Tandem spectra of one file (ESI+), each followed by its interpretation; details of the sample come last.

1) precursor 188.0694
115.054 : 0.08 <C9H7+ (loss of C2H3NO2)>
118.064 : 0.24 <C8H8N+ (loss of C3H2O2)>
132.102 : 0.06
143.072 : 0.07
143.118 : 0.07
144.079 : 0.06 <C10H10N+ (loss of CO2)>
146.060 : 0.31 <C9H8NO+ (loss of C2H2O)>
169.084 : 0.06
186.110 : 0.07
188.070 : 1.00 <C11H10NO2+ precursor>
-> The ion is C11H10NO2+. RT 41 s.

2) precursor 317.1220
105.033 : 0.15 <C7H5O+>
149.058 : 1.00 <C9H9O2+>
185.081 : 0.14 <C9H13O4+>
194.057 : 0.46
197.080 : 0.40 <C10H13O4+>
209.079 : 0.69 <C11H13O4+>
227.091 : 0.33 <C11H15O5+ (loss of C3H6O3)>
251.090 : 0.22 <C13H15O5+ (loss of CH6O3)>
263.090 : 0.37 <C14H15O5+ (loss of 3 H2O)>
281.099 : 0.26 <C14H17O6+ (loss of 2 H2O)>
-> The ion is C14H21O8+. Possibly formed in the source. RT 131 s.

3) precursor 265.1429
105.068 : 0.20 <C8H9+>
115.055 : 0.17 <C9H7+>
116.061 : 0.16
121.064 : 0.16 <C8H9O+>
161.063 : 0.17
175.077 : 0.22
187.110 : 0.32 <C13H15O+ (loss of C2H6O3)>
193.083 : 0.16 <C11H13O3+ (loss of C4H8O)>
249.112 : 0.18 <C14H17O4+ (loss of CH4)>
265.142 : 1.00 <C15H21O4+ precursor>
-> The ion is C15H21O4+. RT 147 s.

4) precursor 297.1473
211.076 : 0.14 <C14H11O2+ (loss of C5H10O)>
219.077 : 0.11 <C16H11O+ (loss of C3H10O2)>
223.077 : 0.18 <C15H11O2+ (loss of C4H10O)>
237.090 : 0.48 <C16H13O2+ (loss of C3H8O)>
238.093 : 0.19
257.248 : 0.27
261.126 : 0.23 <C19H17O+ (loss of 2 H2O)>
279.137 : 1.00 <C19H19O2+ (loss of H2O)>
280.142 : 0.19
295.148 : 0.19
-> Likely formula C19H20O3 ([M+H]+, ion C19H21O3+). RT 166 s.

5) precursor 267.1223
115.054 : 0.13 <C9H7+>
128.060 : 0.07
141.070 : 0.07 <C11H9+>
156.056 : 0.07
159.079 : 0.08 <C11H11O+>
187.073 : 0.07 <C12H11O2+ (loss of C2H8O3)>
209.115 : 0.08 <C12H17O3+ (loss of C2H2O2)>
249.111 : 1.00 <C14H17O4+ (loss of H2O)>
250.114 : 0.23
265.137 : 0.10
-> The ion is C14H19O5+. RT 171 s.

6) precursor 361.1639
105.033 : 0.28 <C7H5O+>
123.044 : 0.09 <C7H7O2+>
163.075 : 1.00 <C10H11O2+>
164.080 : 0.24
181.086 : 0.12 <C10H13O3+>
189.087 : 0.07
253.078 : 0.06
285.111 : 0.05 <C17H17O4+ (loss of C3H8O2)>
315.115 : 0.09
317.134 : 0.06 <C18H21O5+ (loss of C2H4O)>
-> The ion is C20H25O6+. RT 171 s.

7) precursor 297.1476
103.055 : 0.21 <C8H7+>
105.070 : 0.13 <C8H9+>
107.049 : 0.91 <C7H7O+>
108.051 : 0.13
127.075 : 0.18 <C7H11O2+>
131.047 : 0.13 <C9H7O+>
133.064 : 1.00 <C9H9O+>
177.090 : 0.15 <C11H13O2+>
191.104 : 0.25 <C12H15O2+>
275.258 : 0.12
-> The ion is C19H21O3+. Possibly formed in the source. RT 190 s.

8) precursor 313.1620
105.032 : 0.03
107.048 : 0.01 <C7H7O+>
149.060 : 0.20 <C9H9O2+>
150.061 : 0.01
155.108 : 0.01
225.105 : 0.01
267.168 : 0.01
279.157 : 0.01
311.226 : 0.01
313.162 : 1.00 <C14H26NaO6+ precursor>
-> Likely formula C14H26O6 ([M+Na]+, ion C14H26NaO6+). Likely class: Fatty Acyls. Another ion of the same compound would help confirm this. RT 204 s.

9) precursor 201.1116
101.057 : 0.42
111.044 : 1.00 <C6H7O2+ (loss of C4H10O2)>
121.101 : 0.16 <C9H13+ (loss of CH4O4)>
129.053 : 0.56 <C6H9O3+ (loss of C4H8O)>
137.095 : 0.13 <C9H13O+ (loss of CH2O2 + H2O)>
139.072 : 0.12
139.112 : 0.12 <C9H15O+ (loss of CH2O3)>
165.089 : 0.10 <C10H13O2+ (loss of 2 H2O)>
183.103 : 0.16 <C10H15O3+ (loss of H2O)>
201.111 : 0.98 <C10H17O4+ precursor>
-> The ion is C10H17O4+. RT 206 s.

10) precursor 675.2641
137.058 : 0.10 <C8H9O2+>
151.038 : 1.00 <C8H7O3+>
152.042 : 0.10
169.048 : 0.16 <C8H9O4+>
181.048 : 0.09 <C9H9O4+>
313.091 : 0.56 <C14H17O8+>
314.093 : 0.10
337.103 : 0.08
345.167 : 0.08 <C20H25O5+>
365.133 : 0.17
-> Likely formula C34H42O14 ([M+H]+, ion C34H43O14+). Likely class: Lignan glycosides. RT 207 s.
Candidates for C34H42O14 [M+H]+, with the chance of each: 0.48 COc1cc(CC(CO)C(CO)Cc2ccc(OC3OC(COC(=O)c4ccc(O)c(OC)c4)C(O)C(O)C3O)c(OC)c2)ccc1O; 0.52 not listed

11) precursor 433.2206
107.049 : 0.40 <C7H7O+>
131.048 : 0.25 <C9H7O+>
173.094 : 0.11 <C12H13O+>
187.112 : 0.17 <C13H15O+>
213.127 : 0.11 <C15H17O+>
307.168 : 1.00 <C21H23O2+>
308.170 : 0.25
349.177 : 0.27 <C23H25O3+ (loss of CH8O4)>
361.178 : 0.31 <C24H25O3+ (loss of H8O4)>
379.188 : 0.11 <C24H27O4+ (loss of 3 H2O)>
-> Likely formula C24H32O7 ([M+H]+, ion C24H33O7+). RT 212 s.

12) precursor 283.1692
107.048 : 1.00 <C7H7O+>
107.087 : 0.05 <C8H11+>
108.052 : 0.18
121.063 : 0.05 <C8H9O+>
133.064 : 0.21 <C9H9O+>
147.079 : 0.05 <C10H11O+>
189.127 : 0.34 <C13H17O+ (loss of C6H6O)>
190.130 : 0.07
223.090 : 0.06
-> The ion is C19H23O2+. RT 213 s.
Candidates for C19H24O3 [M+H-H2O]+, with the chance of each: 0.10 Centrolobol, Oc1ccc(CCCCC(O)CCc2ccc(O)cc2)cc1; 0.90 not listed

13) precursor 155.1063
95.085 : 0.69 <C7H11+ (loss of C2H4O2)>
96.088 : 0.23
101.059 : 0.24 <C5H9O2+ (loss of C4H6)>
109.101 : 1.00 <C8H13+ (loss of CH2O2)>
113.059 : 0.31 <C6H9O2+ (loss of C3H6)>
119.086 : 0.38 <C9H11+ (loss of 2 H2O)>
125.094 : 0.15 <C8H13O+ (loss of CH2O)>
127.111 : 0.34 <C8H15O+ (loss of CO)>
137.096 : 0.57 <C9H13O+ (loss of H2O)>
155.106 : 0.97 <C9H15O2+ precursor>
-> Likely formula C9H14O2 ([M+H]+, ion C9H15O2+). RT 221 s.
Candidates for C9H14O2 [M+H]+, with the chance of each: 0.19 5-pentyl-3H-furan-2-one, CCCCCC1=CCC(=O)O1; 0.05 4-pentyl-3H-furan-2-one, CCCCCC1=COC(=O)C1; 0.76 not listed

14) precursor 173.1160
95.084 : 0.28 <C7H11+ (loss of C2H6O3)>
99.041 : 0.09
109.100 : 0.25 <C8H13+ (loss of CH2O2 + H2O)>
110.101 : 0.13
113.059 : 0.18 <C6H9O2+ (loss of C3H8O)>
119.085 : 0.21 <C9H11+ (loss of 3 H2O)>
135.079 : 0.12
137.095 : 0.28 <C9H13O+ (loss of 2 H2O)>
155.105 : 1.00 <C9H15O2+ (loss of H2O)>
156.109 : 0.15
-> Likely formula C9H16O3 ([M+H]+, ion C9H17O3+). RT 221 s.
Candidates for C9H16O3 [M+H]+, with the chance of each: 0.19 4-oxononanoic acid, CCCCCC(=O)CCC(=O)O; 0.06 6-(2-hydroxybutyl)oxan-2-one, CCC(O)CC1CCCC(=O)O1; 0.75 not listed

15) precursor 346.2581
163.075 : 0.26 <C10H11O2+>
164.077 : 0.16
193.157 : 0.16
211.168 : 0.45 <C13H23O2+>
212.172 : 0.13
275.199 : 0.30 <C18H27O2+ (loss of H9NO3)>
293.209 : 0.64 <C18H29O3+ (loss of 2 H2O + NH3)>
294.211 : 0.18
311.220 : 1.00 <C18H31O4+ (loss of H2O + NH3)>
312.222 : 0.24
-> Likely formula C18H32O5 ([M+NH4]+, ion C18H36NO5+). RT 225 s.

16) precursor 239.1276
105.033 : 0.64 <C7H5O+>
163.075 : 1.00 <C10H11O2+ (loss of C3H8O2)>
164.078 : 0.11
-> Likely formula C13H18O4 ([M+H]+, ion C13H19O4+). Likely class: Benzene and substituted derivatives. RT 233 s.
Candidates for C13H18O4 [M+H]+, with the chance of each: 0.30 1-(2-hydroxypropoxy)propan-2-yl benzoate, CC(O)COCC(C)OC(=O)c1ccccc1; 0.12 3-(3-hydroxypropoxy)propyl benzoate, O=C(OCCCOCCCO)c1ccccc1; 0.06 2-(2-hydroxypropoxy)propyl benzoate, CC(O)COC(C)COC(=O)c1ccccc1; 0.06 1-(1-hydroxypropan-2-yloxy)propan-2-yl benzoate, CC(CO)OCC(C)OC(=O)c1ccccc1; 0.03 2-(1-hydroxypropan-2-yloxy)propyl benzoate, CC(CO)OC(C)COC(=O)c1ccccc1; 0.43 not listed

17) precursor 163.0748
103.054 : 0.08 <C8H7+ (loss of C2H4O2)>
105.034 : 1.00 <C7H5O+ (loss of C3H6O)>
106.039 : 0.14
117.039 : 0.08
119.085 : 0.08 <C9H11+ (loss of CO2)>
132.048 : 0.09
137.990 : 0.08
140.988 : 0.08
143.066 : 0.10
163.075 : 0.66 <C10H11O2+ precursor>
-> The ion is C10H11O2+. Possibly formed in the source. RT 234 s.

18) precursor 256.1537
91.052 : 0.06 <C7H7+>
105.034 : 0.31 <C7H5O+>
106.034 : 0.06
117.089 : 0.20 <C6H13O2+>
163.074 : 1.00 <C10H11O2+ (loss of C3H11NO2)>
164.077 : 0.26
165.077 : 0.05
239.129 : 0.12 <C13H19O4+ (loss of NH3)>
-> Likely formula C13H18O4 ([M+NH4]+, ion C13H22NO4+). Likely class: Benzene and substituted derivatives. RT 245 s.
Candidates for C13H18O4 [M+NH4]+, with the chance of each: 0.28 1-(2-hydroxypropoxy)propan-2-yl benzoate, CC(O)COCC(C)OC(=O)c1ccccc1; 0.09 1-(1-hydroxypropan-2-yloxy)propan-2-yl benzoate, CC(CO)OCC(C)OC(=O)c1ccccc1; 0.07 2-(2-hydroxypropoxy)propyl benzoate, CC(O)COC(C)COC(=O)c1ccccc1; 0.03 2-(1-hydroxypropan-2-yloxy)propyl benzoate, CC(CO)OC(C)COC(=O)c1ccccc1; 0.53 not listed

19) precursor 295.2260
107.086 : 0.16 <C8H11+>
109.100 : 0.18 <C8H13+>
151.109 : 0.26 <C10H15O+>
161.132 : 0.36 <C12H17+>
163.111 : 0.21 <C11H15O+>
177.121 : 0.17
179.140 : 0.23 <C12H19O+>
277.215 : 1.00 <C18H29O2+ (loss of H2O)>
278.217 : 0.32
295.224 : 0.58 <C18H31O3+ precursor>
-> The ion is C18H31O3+. RT 247 s.

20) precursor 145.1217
96.080 : 0.04
103.075 : 0.34 <C5H11O2+ (loss of C3H6)>
104.077 : 0.04
107.085 : 0.05
109.099 : 0.05 <C8H13+ (loss of 2 H2O)>
115.075 : 0.11 <C6H11O2+ (loss of C2H6)>
117.091 : 0.18 <C6H13O2+ (loss of C2H4)>
127.111 : 0.08 <C8H15O+ (loss of H2O)>
129.088 : 0.08
145.122 : 1.00 <C8H17O2+ precursor>
-> Likely formula C8H16O2 ([M+H]+, ion C8H17O2+). Likely class: Fatty Acyls. RT 260 s.
Candidates for C8H16O2 [M+H]+, with the chance of each: 0.19 Valproic acid, CCCC(CCC)C(=O)O; 0.10 octanoate, CCCCCCCC(=O)O; 0.07 Methyl heptanoate, CCCCCCC(=O)OC; 0.05 2-Ethylhexanoic acid, CCCCC(CC)C(=O)O; 0.05 2-Methylheptanoic acid, CCCCCC(C)C(=O)O; 0.54 not listed

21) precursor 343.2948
105.033 : 0.10 <C7H5O+>
163.074 : 0.19 <C10H11O2+>
240.231 : 1.00 <C15H30NO+>
241.233 : 0.14
343.296 : 0.06 <C19H39N2O3+ precursor>
-> The ion is C19H39N2O3+. Likely class: Carboxylic acids and derivatives. RT 275 s.

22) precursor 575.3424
125.095 : 0.44 <C8H13O+>
227.127 : 0.80 <C12H19O4+>
245.136 : 0.51 <C12H21O5+>
337.103 : 0.52
369.226 : 0.54 <C20H33O6+>
387.237 : 1.00 <C20H35O7+>
415.232 : 0.43 <C21H35O8+>
539.320 : 0.57 <C29H47O9+ (loss of 2 H2O)>
557.330 : 0.76 <C29H49O10+ (loss of H2O)>
558.329 : 0.35
-> Likely formula C29H50O11 ([M+H]+, ion C29H51O11+). Likely class: Glycerolipids. RT 305 s.

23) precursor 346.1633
91.053 : 0.09 <C7H7+>
105.033 : 0.32 <C7H5O+>
106.035 : 0.12
119.048 : 0.31 <C8H7O+>
149.059 : 0.83 <C9H9O2+>
150.064 : 0.18
163.076 : 1.00 <C10H11O2+>
164.078 : 0.19
205.123 : 0.08 <C13H17O2+>
344.344 : 0.09
-> Likely formula C19H20O5 ([M+NH4]+, ion C19H24NO5+). Likely class: Benzene and substituted derivatives. RT 342 s.
Candidates for C19H20O5 [M+NH4]+, with the chance of each: 0.40 2-(2-benzoyloxyethoxy)ethyl 4-methylbenzoate, Cc1ccc(C(=O)OCCOCCOC(=O)c2ccccc2)cc1; 0.60 not listed

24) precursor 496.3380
104.107 : 0.19 <C5H14NO+>
105.112 : 0.05
124.999 : 0.19 <C2H6O4P+>
184.072 : 0.21 <C5H15NO4P+>
209.149 : 0.05
261.105 : 0.04
461.279 : 0.04
478.326 : 0.13 <C24H49NO6P+ (loss of H2O)>
493.315 : 0.05
496.338 : 1.00 <C24H51NO7P+ precursor>
-> The ion is C24H51NO7P+. Likely class: Glycerophospholipids. RT 350 s.

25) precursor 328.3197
95.088 : 0.08
103.076 : 0.08 <C5H11O2+>
149.062 : 0.17
160.919 : 0.07
227.074 : 0.08
269.097 : 0.07
280.296 : 0.16 <C19H38N+ (loss of CH4O2)>
285.276 : 0.13 <C18H37O2+ (loss of C2H5N)>
310.308 : 1.00 <C20H40NO+ (loss of H2O)>
311.312 : 0.28
-> The ion is C20H42NO2+. RT 351 s.

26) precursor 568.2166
105.033 : 0.34 <C7H5O+>
106.034 : 0.08
147.117 : 0.06 <C11H15+>
149.059 : 1.00 <C9H9O2+>
150.062 : 0.13
193.084 : 0.39 <C11H13O3+>
194.087 : 0.10
341.101 : 0.42 <C19H17O6+>
342.102 : 0.11
385.124 : 0.06 <C21H21O7+>
-> Likely formula C30H30O10 ([M+NH4]+, ion C30H34NO10+). RT 361 s.
Candidates for C30H30O10 [M+NH4]+, with the chance of each: 0.13 O=C(OCCOCCOC(=O)c1ccc(C(=O)OCCOCCOC(=O)c2ccccc2)cc1)c1ccccc1 (in silico); 0.07 O=C(OCCOCCOC(=O)c1ccccc1C(=O)OCCOCCOC(=O)c1ccccc1)c1ccccc1 (in silico); 0.80 not listed

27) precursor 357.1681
105.033 : 0.37 <C7H5O+>
119.049 : 0.15 <C8H7O+>
163.074 : 1.00 <C10H11O2+>
177.089 : 0.31 <C11H13O2+>
183.136 : 0.08 <C11H19O2+>
245.065 : 0.06
265.246 : 0.07
297.238 : 0.05
319.224 : 0.07
355.284 : 0.05
-> Likely formula C21H24O5 ([M+H]+, ion C21H25O5+). Likely class: Benzene and substituted derivatives. RT 382 s.

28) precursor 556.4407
133.086 : 0.11 <C6H13O3+>
163.073 : 0.07 <C10H11O2+>
177.109 : 0.12 <C8H17O4+>
221.138 : 0.09 <C10H21O5+>
257.247 : 0.12 <C16H33O2+>
301.275 : 0.07
371.227 : 0.12 <C16H35O9+>
539.414 : 0.71 <C28H59O9+ (loss of NH3)>
540.416 : 0.24
556.440 : 1.00
-> Likely formula C28H58O9 ([M+NH4]+, ion C28H62NO9+). Likely class: Organooxygen compounds. RT 397 s.
Candidates for C28H58O9 [M+NH4]+, with the chance of each: 0.46 Octaethylene glycol monododecyl ether, CCCCCCCCCCCCOCCOCCOCCOCCOCCOCCOCCOCCO; 0.54 not listed

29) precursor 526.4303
133.085 : 0.13
177.110 : 0.19
221.137 : 0.08
227.237 : 0.08 <C15H31O+>
327.200 : 0.35 <C14H31O8+>
328.203 : 0.08
507.368 : 0.08
509.404 : 1.00 <C27H57O8+ (loss of NH3)>
510.408 : 0.23
526.431 : 0.90 <C27H60NO8+ precursor>
-> Likely formula C27H56O8 ([M+NH4]+, ion C27H60NO8+). Likely class: Organooxygen compounds. RT 398 s.
Candidates for C27H56O8 [M+NH4]+, with the chance of each: 0.16 CC(C)CCCCCCCCCCOCCOCCOCCOCCOCCOCCOCCO; 0.13 CCCCCCCCCCCCCOCCOCCOCCOCCOCCOCCOCCO; 0.71 not listed

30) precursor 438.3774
133.085 : 0.18
177.111 : 0.08
239.148 : 0.77 <C10H23O6+>
240.150 : 0.16
271.260 : 0.09
377.323 : 0.07 <C21H45O5+ (loss of C2H7NO)>
421.351 : 1.00 <C23H49O6+ (loss of NH3)>
422.353 : 0.30
423.354 : 0.09
438.374 : 0.14 <C23H52NO6+ precursor>
-> Likely formula C23H48O6 ([M+NH4]+, ion C23H52NO6+). Likely class: Organooxygen compounds. RT 402 s.
Candidates for C23H48O6 [M+NH4]+, with the chance of each: 0.37 2-[2-[2-[2-(2-tridecoxyethoxy)ethoxy]ethoxy]ethoxy]ethanol, CCCCCCCCCCCCCOCCOCCOCCOCCOCCO; 0.03 CCCCCCCCCCC(C)COCCOCCOCCOCCOCCO (in silico); 0.60 not listed

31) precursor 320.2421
145.085 : 1.00 <C7H13O3+>
146.089 : 0.11
173.079 : 0.10 <C8H13O4+>
201.147 : 0.51 <C11H21O3+>
202.149 : 0.07
219.158 : 0.07 <C11H23O4+>
303.215 : 0.05 <C16H31O5+ (loss of NH3)>
318.205 : 0.07
-> Likely formula C16H30O5 ([M+NH4]+, ion C16H34NO5+). RT 404 s.

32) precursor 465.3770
133.085 : 0.71
177.110 : 0.48
221.138 : 0.11
239.145 : 0.11 <C10H23O6+>
271.260 : 0.19 <C17H35O2+>
283.173 : 1.00 <C12H27O7+>
284.179 : 0.18
316.166 : 0.10
463.291 : 0.16
465.375 : 0.47 <C25H53O7+ precursor>
-> Likely formula C25H52O7 ([M+H]+, ion C25H53O7+). Likely class: Organooxygen compounds. RT 406 s.
Candidates for C25H52O7 [M+H]+, with the chance of each: 0.21 CCCCCCCCCCCCCOCCOCCOCCOCCOCCOCCO; 0.12 CC(C)CCCCCCCCCCOCCOCCOCCOCCOCCOCCO; 0.67 not listed

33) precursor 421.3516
105.031 : 0.09 <C7H5O+>
133.085 : 0.66
151.097 : 0.16 <C6H15O4+>
177.111 : 0.24
183.209 : 0.13 <C13H27+>
195.125 : 0.08
221.135 : 0.08 <C10H21O5+>
239.148 : 1.00 <C10H23O6+>
377.324 : 0.11 <C21H45O5+ (loss of C2H4O)>
421.351 : 0.33 <C23H49O6+ precursor>
-> Likely formula C23H48O6 ([M+H]+, ion C23H49O6+). Likely class: Organooxygen compounds. RT 407 s.
Candidates for C23H48O6 [M+H]+, with the chance of each: 0.46 2-[2-[2-[2-(2-tridecoxyethoxy)ethoxy]ethoxy]ethoxy]ethanol, CCCCCCCCCCCCCOCCOCCOCCOCCOCCO; 0.04 CC(C)CC(C)CC(C)CC(C)COCCOCCOCCOCCOCCO; 0.03 CC(C)CC(C)CCCC(C)CCOCCOCCOCCOCCOCCO; 0.47 not listed

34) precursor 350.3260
107.068 : 0.04 <C4H11O3+>
133.084 : 0.11
151.096 : 1.00 <C6H15O4+>
183.211 : 0.07 <C13H27+>
333.298 : 0.24 <C19H41O4+ (loss of NH3)>
334.298 : 0.05
-> Likely formula C19H40O4 ([M+NH4]+, ion C19H44NO4+). RT 416 s.
Candidates for C19H40O4 [M+NH4]+, with the chance of each: 0.10 2-[2-(2-tridecoxyethoxy)ethoxy]ethanol, CCCCCCCCCCCCCOCCOCCOCCO; 0.04 2-[2-[2-(11-methyldodecoxy)ethoxy]ethoxy]ethanol, CC(C)CCCCCCCCCCOCCOCCOCCO; 0.86 not listed

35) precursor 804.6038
133.085 : 0.02 <C6H13O3+>
177.112 : 0.02 <C8H17O4+>
221.137 : 0.01 <C10H21O5+>
265.164 : 0.01 <C12H25O6+>
285.278 : 0.01 <C18H37O2+>
329.303 : 0.01 <C20H41O3+>
787.577 : 0.07 <C40H83O14+ (loss of NH3)>
788.578 : 0.06 <C39H82NO14+ (loss of CH4)>
789.576 : 0.02
804.603 : 1.00 <C40H86NO14+ precursor>
-> The ion is C40H86NO14+. Likely class: Organooxygen compounds. RT 432 s.

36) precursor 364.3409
127.149 : 0.10 <C9H19+>
133.087 : 0.33
151.096 : 1.00 <C6H15O4+>
152.098 : 0.15
165.076 : 0.06
197.230 : 0.11
243.099 : 0.10
285.277 : 0.16 <C18H37O2+ (loss of C2H9NO2)>
347.313 : 0.74 <C20H43O4+ (loss of NH3)>
348.317 : 0.20
-> Likely formula C20H42O4 ([M+NH4]+, ion C20H46NO4+). Likely class: Organooxygen compounds. RT 444 s.
Candidates for C20H42O4 [M+NH4]+, with the chance of each: 0.47 2-[2-(2-tetradecoxyethoxy)ethoxy]ethanol, CCCCCCCCCCCCCCOCCOCCOCCO; 0.53 not listed

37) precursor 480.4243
133.085 : 0.18
177.088 : 0.11
177.112 : 0.08
239.148 : 0.25 <C10H23O6+>
313.312 : 0.05
463.399 : 1.00 <C26H55O6+ (loss of NH3)>
464.402 : 0.28
465.405 : 0.06
480.422 : 0.08 <C26H58NO6+ precursor>
-> Likely formula C26H54O6 ([M+NH4]+, ion C26H58NO6+). Likely class: Organooxygen compounds. RT 481 s.
Candidates for C26H54O6 [M+NH4]+, with the chance of each: 0.46 2-[2-[2-[2-(2-hexadecoxyethoxy)ethoxy]ethoxy]ethoxy]ethanol, CCCCCCCCCCCCCCCCOCCOCCOCCOCCOCCO; 0.54 not listed

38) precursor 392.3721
107.069 : 0.07 <C4H11O3+>
133.085 : 0.20
141.164 : 0.06 <C10H21+>
151.096 : 1.00 <C6H15O4+>
152.099 : 0.06
169.191 : 0.05
225.255 : 0.05
313.311 : 0.06 <C20H41O2+ (loss of C2H9NO2)>
375.346 : 0.80 <C22H47O4+ (loss of NH3)>
376.348 : 0.22
-> Likely formula C22H46O4 ([M+NH4]+, ion C22H50NO4+). RT 484 s.
Candidates for C22H46O4 [M+NH4]+, with the chance of each: 0.29 2-[2-(2-hexadecoxyethoxy)ethoxy]ethanol, CCCCCCCCCCCCCCCCOCCOCCOCCO; 0.12 2-[2-[2-(2-hexyldecoxy)ethoxy]ethoxy]ethanol, CCCCCCCCC(CCCCCC)COCCOCCOCCO; 0.59 not listed

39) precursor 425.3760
109.099 : 0.16 <C8H13+>
133.098 : 0.15
205.192 : 0.26 <C15H25+>
206.200 : 0.18
217.194 : 0.21 <C16H25+>
245.224 : 0.16 <C18H29+>
329.284 : 0.26 <C23H37O+ (loss of C7H12)>
407.364 : 0.31 <C30H47+ (loss of H2O)>
408.374 : 0.25
425.376 : 1.00 <C30H49O+ precursor>
-> The ion is C30H49O+. RT 499 s.
Candidates for C30H52O3 [M+H-2H2O]+, with the chance of each: 0.26 Protopanaxadiol, CC(C)=CCCC(C)(O)C1CCC2(C)C1C(O)CC1C3(C)CCC(O)C(C)(C)C3CCC12C; 0.74 not listed

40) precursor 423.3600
119.087 : 0.18 <C9H11+>
121.102 : 0.23 <C9H13+>
147.114 : 0.20
217.194 : 0.26 <C16H25+>
231.175 : 0.17 <C16H23O+>
327.268 : 0.67 <C23H35O+ (loss of C7H12)>
328.271 : 0.24
337.106 : 0.18
339.266 : 0.30 <C24H35O+ (loss of C6H12)>
423.361 : 1.00 <C30H47O+ precursor>
-> The ion is C30H47O+. RT 507 s.

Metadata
Sample origin: Homo sapiens
Mass spectrometer: maXis
Study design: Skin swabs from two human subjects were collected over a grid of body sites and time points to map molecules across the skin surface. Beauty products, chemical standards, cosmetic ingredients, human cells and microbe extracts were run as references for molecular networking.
This injection: material: skin swab
Dataset: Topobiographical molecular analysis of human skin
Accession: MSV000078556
